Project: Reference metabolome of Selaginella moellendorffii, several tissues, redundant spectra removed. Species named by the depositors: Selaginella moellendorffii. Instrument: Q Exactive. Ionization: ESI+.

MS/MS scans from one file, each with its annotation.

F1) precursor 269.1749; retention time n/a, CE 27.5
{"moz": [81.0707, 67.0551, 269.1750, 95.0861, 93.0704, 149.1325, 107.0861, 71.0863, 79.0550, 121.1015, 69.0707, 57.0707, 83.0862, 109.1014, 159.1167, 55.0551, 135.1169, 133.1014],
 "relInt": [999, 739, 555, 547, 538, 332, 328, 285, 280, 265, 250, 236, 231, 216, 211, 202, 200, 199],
 "annotation": ["C6H9+", "C5H7+", "C15H25O4+ precursor", "C7H11+", "C7H9+", "C11H17+", "C8H11+", "C5H11+", "C6H7+", "C9H13+", "C5H9+", "C4H9+", "C6H11+", "C8H13+", "C12H15+", "C4H7+", "C10H15+", "C10H13+"]}
Assignment: The ion is C15H25O4+.

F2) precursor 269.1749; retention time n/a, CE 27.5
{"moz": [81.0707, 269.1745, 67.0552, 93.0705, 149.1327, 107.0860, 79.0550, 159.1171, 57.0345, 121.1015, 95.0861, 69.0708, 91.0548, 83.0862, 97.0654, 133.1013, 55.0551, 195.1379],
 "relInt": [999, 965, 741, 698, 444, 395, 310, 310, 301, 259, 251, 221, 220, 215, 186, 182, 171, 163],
 "annotation": ["C6H9+", "C15H25O4+ precursor", "C5H7+", "C7H9+", "C11H17+", "C8H11+", "C6H7+", "C12H15+", "C3H5O+", "C9H13+", "C7H11+", "C5H9+", "C7H7+", "C6H11+", "C6H9O+", "C10H13+", "C4H7+", "C12H19O2+"]}
Assignment: The ion is C15H25O4+.

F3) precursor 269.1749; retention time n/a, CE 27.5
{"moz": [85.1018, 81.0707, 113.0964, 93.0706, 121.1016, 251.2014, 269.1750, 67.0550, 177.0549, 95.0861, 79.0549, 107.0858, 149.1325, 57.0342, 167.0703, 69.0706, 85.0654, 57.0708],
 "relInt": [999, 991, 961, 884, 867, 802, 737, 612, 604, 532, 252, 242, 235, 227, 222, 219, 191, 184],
 "annotation": ["C6H13+", "C6H9+", "C7H13O+", "C7H9+", "C9H13+", "", "C15H25O4+ precursor", "C5H7+", "", "C7H11+", "C6H7+", "C8H11+", "C11H17+", "C3H5O+", "C9H11O3+", "C5H9+", "C5H9O+", "C4H9+"]}
Assignment: The ion is C15H25O4+.

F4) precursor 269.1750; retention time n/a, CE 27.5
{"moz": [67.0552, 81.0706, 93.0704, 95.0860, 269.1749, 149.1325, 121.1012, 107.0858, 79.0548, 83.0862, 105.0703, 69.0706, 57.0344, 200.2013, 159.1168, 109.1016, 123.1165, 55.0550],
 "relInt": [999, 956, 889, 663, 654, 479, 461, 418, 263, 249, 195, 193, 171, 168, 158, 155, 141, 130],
 "annotation": ["C5H7+", "C6H9+", "C7H9+", "C7H11+", "C15H25O4+ precursor", "C11H17+", "C9H13+", "C8H11+", "C6H7+", "C6H11+", "C8H9+", "C5H9+", "C3H5O+", "", "C12H15+", "C8H13+", "C9H15+", "C4H7+"]}
Assignment: The ion is C15H25O4+.

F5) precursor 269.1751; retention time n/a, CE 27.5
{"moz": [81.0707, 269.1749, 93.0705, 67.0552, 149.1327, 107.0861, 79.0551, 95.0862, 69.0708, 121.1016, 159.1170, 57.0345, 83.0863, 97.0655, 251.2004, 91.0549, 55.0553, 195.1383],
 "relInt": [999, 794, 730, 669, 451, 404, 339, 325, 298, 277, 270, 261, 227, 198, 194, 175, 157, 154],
 "annotation": ["C6H9+", "C15H25O4+ precursor", "C7H9+", "C5H7+", "C11H17+", "C8H11+", "C6H7+", "C7H11+", "C5H9+", "C9H13+", "C12H15+", "C3H5O+", "C6H11+", "C6H9O+", "", "C7H7+", "C4H7+", "C12H19O2+"]}
Assignment: The ion is C15H25O4+.

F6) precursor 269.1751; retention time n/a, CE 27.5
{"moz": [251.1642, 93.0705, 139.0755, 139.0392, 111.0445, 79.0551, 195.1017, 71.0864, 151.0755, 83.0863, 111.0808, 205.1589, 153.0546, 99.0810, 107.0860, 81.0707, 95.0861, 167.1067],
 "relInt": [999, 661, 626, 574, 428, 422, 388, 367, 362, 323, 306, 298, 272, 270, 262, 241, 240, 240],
 "annotation": ["C15H23O3+", "C7H9+", "C8H11O2+", "C7H7O3+", "C6H7O2+", "C6H7+", "C11H15O3+", "C5H11+", "C9H11O2+", "C6H11+", "C7H11O+", "C14H21O+", "C8H9O3+", "C6H11O+", "C8H11+", "C6H9+", "C7H11+", "C10H15O2+"]}
Assignment: The ion is C15H25O4+.

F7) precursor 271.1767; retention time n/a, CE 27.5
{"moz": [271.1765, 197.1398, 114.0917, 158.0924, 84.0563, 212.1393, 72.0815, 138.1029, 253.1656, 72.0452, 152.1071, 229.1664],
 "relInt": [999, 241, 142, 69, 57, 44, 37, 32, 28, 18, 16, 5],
 "annotation": ["C12H23N4O3+ precursor", "C9H17N4O+", "C6H12NO+", "C6H12N3O2+", "C3H6N3+", "C10H18N3O2+", "C4H10N+", "C7H12N3+", "C12H21N4O2+", "C3H6NO+", "C9H14NO+", ""]}
Assignment: Ion C12H23N4O3+, likely [M+H]+ of C12H22N4O3; structure open.

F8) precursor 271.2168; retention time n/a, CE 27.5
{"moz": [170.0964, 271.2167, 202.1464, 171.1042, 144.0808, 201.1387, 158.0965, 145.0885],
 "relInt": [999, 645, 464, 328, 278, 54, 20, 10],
 "annotation": ["C12H12N+", "C18H27N2+ precursor", "C13H18N2+•", "C12H13N+•", "C10H10N+", "C13H17N2+", "", ""]}
Assignment: The ion is C18H27N2+. Likely class: Indoles and derivatives.
Possible structures for C18H26N2 [M+H]+ (probability): CC(C)=CCC12CCN(C)C1N(C)c1c(C)cccc12 (in silico), p=0.07 | CC(C)=CCC12CCN(C)C1N(C)c1cc(C)ccc12 (in silico), p=0.03 | none of these, p=0.90

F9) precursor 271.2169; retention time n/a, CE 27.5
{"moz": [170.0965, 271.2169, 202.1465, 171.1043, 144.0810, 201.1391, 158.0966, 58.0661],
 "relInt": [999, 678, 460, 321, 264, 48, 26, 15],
 "annotation": ["C12H12N+", "C18H27N2+ precursor", "C13H18N2+•", "C12H13N+•", "C10H10N+", "C13H17N2+", "", ""]}
Assignment: The ion is C18H27N2+. Likely class: Indoles and derivatives.
Possible structures for C18H26N2 [M+H]+ (probability): CC(C)=CCC12CCN(C)C1N(C)c1c(C)cccc12 (in silico), p=0.07 | CC(C)=CCC12CCN(C)C1N(C)c1cc(C)ccc12 (in silico), p=0.03 | none of these, p=0.90

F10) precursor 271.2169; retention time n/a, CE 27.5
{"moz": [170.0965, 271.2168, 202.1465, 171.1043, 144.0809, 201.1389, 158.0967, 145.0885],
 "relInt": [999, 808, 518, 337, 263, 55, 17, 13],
 "annotation": ["C12H12N+", "C18H27N2+ precursor", "C13H18N2+•", "C12H13N+•", "C10H10N+", "C13H17N2+", "", ""]}
Assignment: The ion is C18H27N2+. Likely class: Indoles and derivatives.
Possible structures for C18H26N2 [M+H]+ (probability): CC(C)=CCC12CCN(C)C1N(C)c1c(C)cccc12 (in silico), p=0.07 | CC(C)=CCC12CCN(C)C1N(C)c1cc(C)ccc12 (in silico), p=0.03 | none of these, p=0.90

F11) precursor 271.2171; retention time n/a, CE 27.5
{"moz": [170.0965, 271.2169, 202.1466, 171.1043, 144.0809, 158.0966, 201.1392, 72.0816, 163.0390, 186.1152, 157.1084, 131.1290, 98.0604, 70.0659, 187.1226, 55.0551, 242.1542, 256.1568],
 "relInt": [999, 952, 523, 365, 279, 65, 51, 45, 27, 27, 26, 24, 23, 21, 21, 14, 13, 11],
 "annotation": ["C12H12N+", "C18H27N2+ precursor", "C13H18N2+•", "C12H13N+•", "C10H10N+", "C11H12N+", "C13H17N2+", "C4H10N+", "", "", "", "", "", "", "", "", "", ""]}
Assignment: The ion is C18H27N2+. Likely class: Indoles and derivatives.
Possible structures for C18H26N2 [M+H]+ (probability): CC(C)=CCC12CCN(C)C1N(C)c1c(C)cccc12 (in silico), p=0.07 | CC(C)=CCC12CCN(C)C1N(C)c1cc(C)ccc12 (in silico), p=0.03 | none of these, p=0.90

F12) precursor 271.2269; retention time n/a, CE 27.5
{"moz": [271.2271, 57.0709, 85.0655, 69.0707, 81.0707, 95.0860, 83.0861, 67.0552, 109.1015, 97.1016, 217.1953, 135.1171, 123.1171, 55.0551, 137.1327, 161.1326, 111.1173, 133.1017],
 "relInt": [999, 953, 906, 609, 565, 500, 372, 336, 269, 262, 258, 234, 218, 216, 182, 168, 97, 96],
 "annotation": ["C16H31O3+ precursor", "C4H9+", "C5H9O+", "C5H9+", "C6H9+", "C7H11+", "C6H11+", "C5H7+", "C8H13+", "C7H13+", "C16H25+", "C10H15+", "C9H15+", "C4H7+", "C10H17+", "", "C8H15+", "C10H13+"]}
Assignment: The ion is C16H31O3+. Likely class: Fatty Acyls.

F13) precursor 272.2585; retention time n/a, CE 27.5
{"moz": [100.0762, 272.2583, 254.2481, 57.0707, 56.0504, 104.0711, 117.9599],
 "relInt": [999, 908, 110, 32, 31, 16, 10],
 "annotation": ["C5H10NO+", "C16H34NO2+ precursor", "C16H32NO+", "", "", "", ""]}
Assignment: Ion C16H34NO2+, likely [M+H]+ of C16H33NO2; structure open.
Possible structures for C16H33NO2 [M+H]+ (probability): 4-dodecyl-4-oxidomorpholin-4-ium, CCCCCCCCCCCC[N+]1([O-])CCOCC1, p=0.23 | none of these, p=0.77

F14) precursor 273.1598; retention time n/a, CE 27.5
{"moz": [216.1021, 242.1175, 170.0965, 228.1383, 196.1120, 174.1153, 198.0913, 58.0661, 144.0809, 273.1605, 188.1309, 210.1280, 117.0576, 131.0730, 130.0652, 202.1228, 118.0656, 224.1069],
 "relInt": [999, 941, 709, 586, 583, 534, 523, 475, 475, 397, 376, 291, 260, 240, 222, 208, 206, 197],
 "annotation": ["C13H14NO2+", "C15H16NO2+", "C12H12N+", "C15H18NO+", "C14H14N+", "C11H14N2+•", "C13H12NO+", "C3H8N+", "C10H10N+", "C16H21N2O2+ precursor", "C12H16N2+•", "C15H16N+", "C8H7N+•", "C9H9N+•", "C9H8N+", "C13H16NO+", "C8H8N+", "C15H14NO+"]}
Assignment: Ion C16H21N2O2+, likely [M+H]+ of C16H20N2O2; structure open. Likely class: Indoles and derivatives.

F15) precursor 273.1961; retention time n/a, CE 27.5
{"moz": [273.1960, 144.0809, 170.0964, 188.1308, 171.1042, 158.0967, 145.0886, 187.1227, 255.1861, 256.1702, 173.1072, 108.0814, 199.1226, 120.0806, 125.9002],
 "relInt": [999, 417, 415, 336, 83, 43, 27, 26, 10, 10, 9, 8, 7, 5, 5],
 "annotation": ["C17H25N2O+ precursor", "C10H10N+", "C12H12N+", "C12H16N2+•", "C12H13N+•", "C11H12N+", "", "C12H15N2+", "", "", "", "", "", "", ""]}
Assignment: Ion C17H25N2O+, likely [M+H]+ of C17H24N2O; structure open. Likely class: Indoles and derivatives.

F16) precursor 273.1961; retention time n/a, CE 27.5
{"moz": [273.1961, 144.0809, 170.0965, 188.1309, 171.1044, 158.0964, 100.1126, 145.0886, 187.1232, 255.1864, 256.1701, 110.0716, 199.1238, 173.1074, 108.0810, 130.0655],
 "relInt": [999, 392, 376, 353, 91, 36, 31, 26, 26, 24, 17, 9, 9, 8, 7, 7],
 "annotation": ["C17H25N2O+ precursor", "C10H10N+", "C12H12N+", "C12H16N2+•", "C12H13N+•", "C11H12N+", "C6H14N+", "", "C12H15N2+", "C17H23N2+", "C17H22NO+", "", "", "", "", ""]}
Assignment: Ion C17H25N2O+, likely [M+H]+ of C17H24N2O; structure open. Likely class: Indoles and derivatives.

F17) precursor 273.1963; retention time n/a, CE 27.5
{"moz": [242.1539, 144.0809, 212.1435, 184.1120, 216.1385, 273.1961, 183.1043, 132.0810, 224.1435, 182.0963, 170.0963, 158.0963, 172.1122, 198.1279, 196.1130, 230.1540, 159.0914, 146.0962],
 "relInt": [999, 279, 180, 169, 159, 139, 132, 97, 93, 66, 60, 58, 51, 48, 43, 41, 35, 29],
 "annotation": ["C16H20NO+", "C10H10N+", "C15H18N+", "C13H14N+", "C14H18NO+", "C17H25N2O+ precursor", "C13H13N+•", "C9H10N+", "C16H18N+", "", "C12H12N+", "C11H12N+", "C12H14N+", "C14H16N+", "C14H14N+", "C15H20NO+", "", ""]}
Assignment: Ion C17H25N2O+, likely [M+H]+ of C17H24N2O; structure open.
Possible structures for C17H24N2O [M+H]+ (probability): CC(=CCC12CCN(C)C1N(C)c1ccccc12)CO, p=0.38 | CN1CCC2(C(C)(C)C=CCO)c3ccccc3NC12, p=0.08 | C=CC(C)(CO)C1(CCNC)C(C)=Nc2ccccc21 (in silico), p=0.03 | none of these, p=0.51

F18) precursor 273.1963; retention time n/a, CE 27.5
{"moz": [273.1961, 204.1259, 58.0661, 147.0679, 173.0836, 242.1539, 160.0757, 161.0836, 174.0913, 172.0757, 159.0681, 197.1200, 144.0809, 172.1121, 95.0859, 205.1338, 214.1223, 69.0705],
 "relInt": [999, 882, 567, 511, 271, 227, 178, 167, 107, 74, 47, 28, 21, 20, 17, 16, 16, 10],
 "annotation": ["C17H25N2O+ precursor", "C12H16N2O+•", "C3H8N+", "C9H9NO+•", "C11H11NO+•", "C16H20NO+", "C10H10NO+", "C10H11NO+•", "C11H12NO+", "C11H10NO+", "", "", "", "", "", "", "", ""]}
Assignment: The ion is C17H25N2O+.

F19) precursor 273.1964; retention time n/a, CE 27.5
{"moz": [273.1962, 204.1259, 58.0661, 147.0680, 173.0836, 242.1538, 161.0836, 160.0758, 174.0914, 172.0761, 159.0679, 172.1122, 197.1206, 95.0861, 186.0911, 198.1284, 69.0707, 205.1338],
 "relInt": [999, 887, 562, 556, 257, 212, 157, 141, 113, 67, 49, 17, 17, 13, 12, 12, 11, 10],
 "annotation": ["C17H25N2O+ precursor", "C12H16N2O+•", "C3H8N+", "C9H9NO+•", "C11H11NO+•", "C16H20NO+", "C10H11NO+•", "C10H10NO+", "C11H12NO+", "C11H10NO+", "", "", "", "", "", "", "", ""]}
Assignment: The ion is C17H25N2O+.

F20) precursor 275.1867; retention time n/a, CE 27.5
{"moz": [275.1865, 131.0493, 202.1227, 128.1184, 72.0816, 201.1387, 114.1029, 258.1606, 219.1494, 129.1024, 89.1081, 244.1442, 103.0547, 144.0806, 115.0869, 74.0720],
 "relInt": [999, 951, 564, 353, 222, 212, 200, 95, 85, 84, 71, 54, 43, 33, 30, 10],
 "annotation": ["C15H23N4O+ precursor", "C9H7O+", "C13H16NO+", "C6H14N3+", "C4H10N+", "C13H17N2+", "C5H12N3+", "C15H20N3O+", "C13H19N2O+", "C6H13N2O+", "C4H13N2+", "C14H18N3O+", "C8H7+", "", "", ""]}
Assignment: Ion C15H23N4O+, likely [M+H]+ of C15H22N4O; structure open. Likely class: Cinnamic acids and derivatives.
Possible structures for C15H22N4O [M+H]+ (probability): CNC(=N)NCCCCNC(=O)C=Cc1ccccc1 (in silico), p=0.19 | none of these, p=0.81

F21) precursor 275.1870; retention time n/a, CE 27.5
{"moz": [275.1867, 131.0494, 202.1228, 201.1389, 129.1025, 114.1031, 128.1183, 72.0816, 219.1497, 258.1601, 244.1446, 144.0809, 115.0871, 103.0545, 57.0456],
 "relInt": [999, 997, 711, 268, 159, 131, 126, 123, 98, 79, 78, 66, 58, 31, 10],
 "annotation": ["C15H23N4O+ precursor", "C9H7O+", "C13H16NO+", "C13H17N2+", "C6H13N2O+", "C5H12N3+", "C6H14N3+", "C4H10N+", "C13H19N2O+", "C15H20N3O+", "C14H18N3O+", "C10H10N+", "C5H11N2O+", "", ""]}
Assignment: Ion C15H23N4O+, likely [M+H]+ of C15H22N4O; structure open. Likely class: Cinnamic acids and derivatives.
Possible structures for C15H22N4O [M+H]+ (probability): CNC(=N)NCCCCNC(=O)C=Cc1ccccc1 (in silico), p=0.19 | none of these, p=0.81

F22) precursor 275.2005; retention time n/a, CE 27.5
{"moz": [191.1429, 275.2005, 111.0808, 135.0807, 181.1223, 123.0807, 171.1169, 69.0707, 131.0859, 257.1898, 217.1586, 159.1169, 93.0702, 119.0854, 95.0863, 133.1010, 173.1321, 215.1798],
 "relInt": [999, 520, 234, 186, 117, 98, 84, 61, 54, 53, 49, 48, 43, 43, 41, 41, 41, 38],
 "annotation": ["C13H19O+", "C18H27O2+ precursor", "C7H11O+", "C9H11O+", "C11H17O2+", "C8H11O+", "C13H15+", "C5H9+", "C10H11+", "C18H25O+", "C15H21O+", "C12H15+", "C7H9+", "C9H11+", "C7H11+", "C10H13+", "C13H17+", ""]}
Assignment: The ion is C18H27O2+.

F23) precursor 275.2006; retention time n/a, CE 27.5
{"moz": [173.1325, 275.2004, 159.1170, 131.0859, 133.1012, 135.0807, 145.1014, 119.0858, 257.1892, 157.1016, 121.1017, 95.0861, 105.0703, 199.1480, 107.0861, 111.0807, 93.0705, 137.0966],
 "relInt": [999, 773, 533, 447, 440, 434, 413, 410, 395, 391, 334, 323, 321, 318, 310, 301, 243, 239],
 "annotation": ["C13H17+", "C18H27O2+ precursor", "C12H15+", "C10H11+", "C10H13+", "C9H11O+", "C11H13+", "C9H11+", "", "C12H13+", "C9H13+", "C7H11+", "C8H9+", "C15H19+", "C8H11+", "C7H11O+", "C7H9+", "C9H13O+"]}
Assignment: The ion is C18H27O2+. Likely class: Prenol lipids.

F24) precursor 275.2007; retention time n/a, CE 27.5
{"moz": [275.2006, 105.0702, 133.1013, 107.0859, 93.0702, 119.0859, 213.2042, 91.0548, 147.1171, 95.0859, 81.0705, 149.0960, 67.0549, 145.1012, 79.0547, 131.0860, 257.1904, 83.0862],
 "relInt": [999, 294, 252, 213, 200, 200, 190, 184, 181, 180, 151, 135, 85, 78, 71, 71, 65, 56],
 "annotation": ["C18H27O2+ precursor", "C8H9+", "C10H13+", "C8H11+", "C7H9+", "C9H11+", "", "C7H7+", "C11H15+", "C7H11+", "C6H9+", "C10H13O+", "C5H7+", "C11H13+", "C6H7+", "C10H11+", "C18H25O+", "C6H11+"]}
Assignment: The ion is C18H27O2+. Likely class: Fatty Acyls.

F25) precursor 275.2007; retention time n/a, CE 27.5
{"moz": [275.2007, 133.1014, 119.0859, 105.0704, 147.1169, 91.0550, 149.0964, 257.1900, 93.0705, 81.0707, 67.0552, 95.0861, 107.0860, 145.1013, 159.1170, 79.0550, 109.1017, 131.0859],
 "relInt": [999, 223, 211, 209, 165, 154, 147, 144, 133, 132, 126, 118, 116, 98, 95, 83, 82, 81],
 "annotation": ["C18H27O2+ precursor", "C10H13+", "C9H11+", "C8H9+", "C11H15+", "C7H7+", "C10H13O+", "C18H25O+", "C7H9+", "C6H9+", "C5H7+", "C7H11+", "C8H11+", "C11H13+", "C12H15+", "C6H7+", "C8H13+", "C10H11+"]}
Assignment: The ion is C18H27O2+. Likely class: Fatty Acyls.

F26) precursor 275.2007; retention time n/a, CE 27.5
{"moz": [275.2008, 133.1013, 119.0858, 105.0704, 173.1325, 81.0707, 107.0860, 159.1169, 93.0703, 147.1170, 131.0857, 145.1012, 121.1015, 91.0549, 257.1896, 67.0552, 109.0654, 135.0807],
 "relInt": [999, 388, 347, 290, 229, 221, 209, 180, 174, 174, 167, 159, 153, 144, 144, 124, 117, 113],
 "annotation": ["C18H27O2+ precursor", "C10H13+", "C9H11+", "C8H9+", "C13H17+", "C6H9+", "C8H11+", "C12H15+", "C7H9+", "C11H15+", "C10H11+", "C11H13+", "C9H13+", "C7H7+", "C18H25O+", "C5H7+", "C7H9O+", "C9H11O+"]}
Assignment: The ion is C18H27O2+. Likely class: Fatty Acyls.

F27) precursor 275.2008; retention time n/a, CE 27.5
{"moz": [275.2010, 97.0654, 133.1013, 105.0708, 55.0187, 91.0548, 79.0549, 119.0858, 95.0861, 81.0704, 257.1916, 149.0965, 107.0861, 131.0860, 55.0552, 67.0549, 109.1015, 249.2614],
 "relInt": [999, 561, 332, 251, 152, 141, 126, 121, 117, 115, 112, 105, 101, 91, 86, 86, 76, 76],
 "annotation": ["C18H27O2+ precursor", "C6H9O+", "C10H13+", "C8H9+", "C3H3O+", "C7H7+", "C6H7+", "C9H11+", "C7H11+", "C6H9+", "", "C10H13O+", "C8H11+", "C10H11+", "C4H7+", "C5H7+", "C8H13+", ""]}
Assignment: The ion is C18H27O2+.

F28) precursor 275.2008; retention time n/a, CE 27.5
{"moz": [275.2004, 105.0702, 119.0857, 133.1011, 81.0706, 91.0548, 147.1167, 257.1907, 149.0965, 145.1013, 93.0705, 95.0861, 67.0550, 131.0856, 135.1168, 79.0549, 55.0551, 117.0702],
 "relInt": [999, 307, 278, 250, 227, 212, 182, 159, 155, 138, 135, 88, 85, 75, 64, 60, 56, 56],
 "annotation": ["C18H27O2+ precursor", "C8H9+", "C9H11+", "C10H13+", "C6H9+", "C7H7+", "C11H15+", "C18H25O+", "C10H13O+", "C11H13+", "C7H9+", "C7H11+", "C5H7+", "C10H11+", "C10H15+", "C6H7+", "C4H7+", "C9H9+"]}
Assignment: The ion is C18H27O2+. Likely class: Fatty Acyls.

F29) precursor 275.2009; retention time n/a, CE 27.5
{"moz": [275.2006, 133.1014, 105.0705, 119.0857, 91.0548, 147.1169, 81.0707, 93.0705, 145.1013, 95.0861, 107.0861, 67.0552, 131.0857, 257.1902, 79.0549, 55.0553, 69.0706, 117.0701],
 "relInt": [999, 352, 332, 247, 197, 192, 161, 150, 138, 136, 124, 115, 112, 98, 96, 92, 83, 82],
 "annotation": ["C18H27O2+ precursor", "C10H13+", "C8H9+", "C9H11+", "C7H7+", "C11H15+", "C6H9+", "C7H9+", "C11H13+", "C7H11+", "C8H11+", "C5H7+", "C10H11+", "C18H25O+", "C6H7+", "C4H7+", "C5H9+", "C9H9+"]}
Assignment: The ion is C18H27O2+. Likely class: Fatty Acyls.
